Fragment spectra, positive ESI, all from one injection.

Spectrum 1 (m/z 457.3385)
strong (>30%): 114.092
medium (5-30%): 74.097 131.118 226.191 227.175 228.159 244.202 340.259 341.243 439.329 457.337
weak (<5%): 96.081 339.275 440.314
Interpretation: Ion C23H45N4O5+, likely [M+H]+ of C23H44N4O5; structure open. (p = 0.84). tR 3.6 min.

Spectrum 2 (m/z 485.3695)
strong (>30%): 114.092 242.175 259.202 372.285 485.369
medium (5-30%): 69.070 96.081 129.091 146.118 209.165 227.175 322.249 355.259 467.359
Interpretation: Ion C25H49N4O5+, likely [M+H]+ of C25H48N4O5; structure open. Class: Carboxylic acids and derivatives. (p = 1.00). tR 3.6 min.
Ranked candidates for C25H48N4O5 [M+H]+: COC(=O)CCCCCNC(=O)CCCCCNC(=O)CCCCCNC(=O)CCCCCN (in silico): 21%; none of these: 79%

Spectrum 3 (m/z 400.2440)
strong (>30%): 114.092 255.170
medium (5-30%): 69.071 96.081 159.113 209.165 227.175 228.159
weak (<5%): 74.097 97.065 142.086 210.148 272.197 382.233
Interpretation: Ion formula C19H34N3O6+; adduct and structure open. Another ion of the same compound would help confirm this. (p = 0.91). tR 3.8 min.

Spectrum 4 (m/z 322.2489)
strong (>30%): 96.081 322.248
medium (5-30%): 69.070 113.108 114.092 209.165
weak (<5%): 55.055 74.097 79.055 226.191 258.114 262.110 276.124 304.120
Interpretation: Ion formula C18H32N3O2+; adduct and structure open. (p = 0.96). tR 3.5 min.

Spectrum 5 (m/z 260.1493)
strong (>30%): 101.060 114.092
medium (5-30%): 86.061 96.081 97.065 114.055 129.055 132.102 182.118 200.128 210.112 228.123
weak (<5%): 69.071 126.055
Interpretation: Ion C12H22NO5+, likely [M+H]+ of C12H21NO5; structure open. Class: Fatty Acyls. (p = 1.00). tR 3.5 min.
Ranked candidates for C12H21NO5 [M+H]+: 6-(5-carboxypentylamino)-6-oxohexanoic acid, O=C(O)CCCCCNC(=O)CCCCC(=O)O: 30%; COC(=O)CCCC(=O)NCCCCCC(=O)O (in silico): 6%; none of these: 64%

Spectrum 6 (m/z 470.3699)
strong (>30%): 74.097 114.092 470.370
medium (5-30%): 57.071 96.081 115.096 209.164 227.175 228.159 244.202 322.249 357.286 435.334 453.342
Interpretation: Ion C24H48N5O4+, likely [M+H]+ of C24H47N5O4; structure open. (p = 0.81). tR 3.8 min.
Ranked candidates for C24H47N5O4 [M+H]+: NCCCCCC(=O)NCCCCCC(=O)NCCCCCC(=O)NCCCCCC(N)=O (in silico): 15%; none of these: 85%

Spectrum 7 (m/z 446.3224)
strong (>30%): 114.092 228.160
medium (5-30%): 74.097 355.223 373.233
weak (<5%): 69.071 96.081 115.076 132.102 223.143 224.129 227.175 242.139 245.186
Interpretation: Ion C22H44N3O6+, likely [M+NH4]+ of C22H40N2O6; structure open. Class: Fatty Acyls. (p = 0.95). tR 3.8 min.
Ranked candidates for C22H40N2O6 [M+NH4]+: CC(C)(C)OC(=O)CCCCC(=O)NCCCCCC(=O)NCCCCCC(=O)O (in silico): 14%; none of these: 86%

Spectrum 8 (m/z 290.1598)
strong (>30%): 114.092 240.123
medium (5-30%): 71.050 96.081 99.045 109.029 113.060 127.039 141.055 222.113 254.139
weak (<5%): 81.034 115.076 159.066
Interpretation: Ion C13H24NO6+, likely [M+H]+ of C13H23NO6; structure open. (p = 0.92). tR 3.5 min.

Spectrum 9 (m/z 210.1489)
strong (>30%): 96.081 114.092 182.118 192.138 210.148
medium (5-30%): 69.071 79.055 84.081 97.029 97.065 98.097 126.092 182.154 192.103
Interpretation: Ion formula C12H20NO2+; adduct and structure open. (p = 1.00). tR 3.6 min.

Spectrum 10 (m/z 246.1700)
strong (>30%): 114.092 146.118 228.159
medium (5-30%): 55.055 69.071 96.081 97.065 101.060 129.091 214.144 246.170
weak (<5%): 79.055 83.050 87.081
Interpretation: Ion formula C12H24NO4+; adduct and structure open. (p = 1.00). tR 3.6 min.

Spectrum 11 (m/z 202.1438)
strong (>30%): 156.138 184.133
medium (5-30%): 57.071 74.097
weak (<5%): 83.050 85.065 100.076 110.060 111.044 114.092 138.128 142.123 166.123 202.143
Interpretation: Ion C10H20NO3+, likely [M+H]+ of C10H19NO3; structure open. Class: Fatty Acyls. (p = 0.96). tR 3.8 min.

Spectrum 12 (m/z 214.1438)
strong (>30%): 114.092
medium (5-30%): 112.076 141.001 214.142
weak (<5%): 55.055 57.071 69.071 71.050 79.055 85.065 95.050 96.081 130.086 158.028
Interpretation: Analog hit: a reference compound | CCCCC(=O)NCCCCCC(=O)O | [M+H]+ | delta -2.0157 | -H2. Likely C11H19NO3, observed as [M+H]+. Likely change: two fewer hydrogens (one more ring or double bond). The scaffold is a hypothesis. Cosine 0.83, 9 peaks. tR 3.6 min.

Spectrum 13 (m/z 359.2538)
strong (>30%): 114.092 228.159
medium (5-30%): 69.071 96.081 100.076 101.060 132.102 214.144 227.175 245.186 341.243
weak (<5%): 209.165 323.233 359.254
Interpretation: Ion C18H35N2O5+, likely [M+H]+ of C18H34N2O5; structure open. Class: Fatty Acyls. (p = 0.99). tR 3.7 min.
Ranked candidates for C18H34N2O5 [M+H]+: O=C(O)CCCCCNC(=O)CCCCCNC(=O)CCCCCO (in silico): 11%; none of these: 89%

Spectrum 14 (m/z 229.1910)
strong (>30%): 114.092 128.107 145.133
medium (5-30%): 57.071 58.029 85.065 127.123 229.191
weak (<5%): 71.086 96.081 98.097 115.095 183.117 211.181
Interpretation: Ion C12H25N2O2+, likely [M+H]+ of C12H24N2O2; structure open. (p = 0.99). tR 3.7 min.

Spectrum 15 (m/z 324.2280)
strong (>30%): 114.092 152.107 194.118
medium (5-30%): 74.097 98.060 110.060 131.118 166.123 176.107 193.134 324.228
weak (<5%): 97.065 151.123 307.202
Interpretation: Ion formula C17H30N3O3+; adduct and structure open. (p = 1.00). tR 3.7 min.

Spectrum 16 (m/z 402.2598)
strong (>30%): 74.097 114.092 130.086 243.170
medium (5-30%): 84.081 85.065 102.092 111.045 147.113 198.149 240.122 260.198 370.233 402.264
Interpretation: Ion formula probably C19H36N3O6+. (p = 0.84). tR 3.5 min.

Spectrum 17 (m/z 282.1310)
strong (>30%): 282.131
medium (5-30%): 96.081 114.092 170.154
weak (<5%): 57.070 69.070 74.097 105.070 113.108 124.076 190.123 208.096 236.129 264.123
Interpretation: Ion C12H21NNaO5+, likely [M+Na]+ of C12H21NO5; structure open. Another ion of the same compound would help confirm this. (p = 0.92). tR 3.5 min.

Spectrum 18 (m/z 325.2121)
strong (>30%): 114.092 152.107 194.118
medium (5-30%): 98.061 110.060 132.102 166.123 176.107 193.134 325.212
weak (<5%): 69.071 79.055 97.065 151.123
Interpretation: Ion formula C17H29N2O4+; adduct and structure open. (p = 0.99). tR 3.5 min.

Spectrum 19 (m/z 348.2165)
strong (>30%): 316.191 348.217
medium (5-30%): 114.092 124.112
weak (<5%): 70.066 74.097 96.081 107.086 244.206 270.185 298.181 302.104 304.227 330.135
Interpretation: Ion C20H30NO4+, likely [M+H]+ of C20H29NO4; structure open. (p = 0.84). tR 3.8 min.

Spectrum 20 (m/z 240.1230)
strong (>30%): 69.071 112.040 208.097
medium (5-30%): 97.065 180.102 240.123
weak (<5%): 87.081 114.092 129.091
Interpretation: Ion formula C12H18NO4+; adduct and structure open. (p = 0.99). tR 3.6 min.

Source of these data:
Source given for the study: environmental samples
Mass spectrometer: Q Exactive HF
Preparation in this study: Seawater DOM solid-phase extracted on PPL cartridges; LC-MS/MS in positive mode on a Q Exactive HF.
Extract: PPL solid-phase extraction
Setting: incubation experiment E1
Material: seawater dissolved organic matter
Method: LC-MS/MS positive mode, Q Exactive HF
Title: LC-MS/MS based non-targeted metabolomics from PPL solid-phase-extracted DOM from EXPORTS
Keywords: DOM, LC-MS/MS
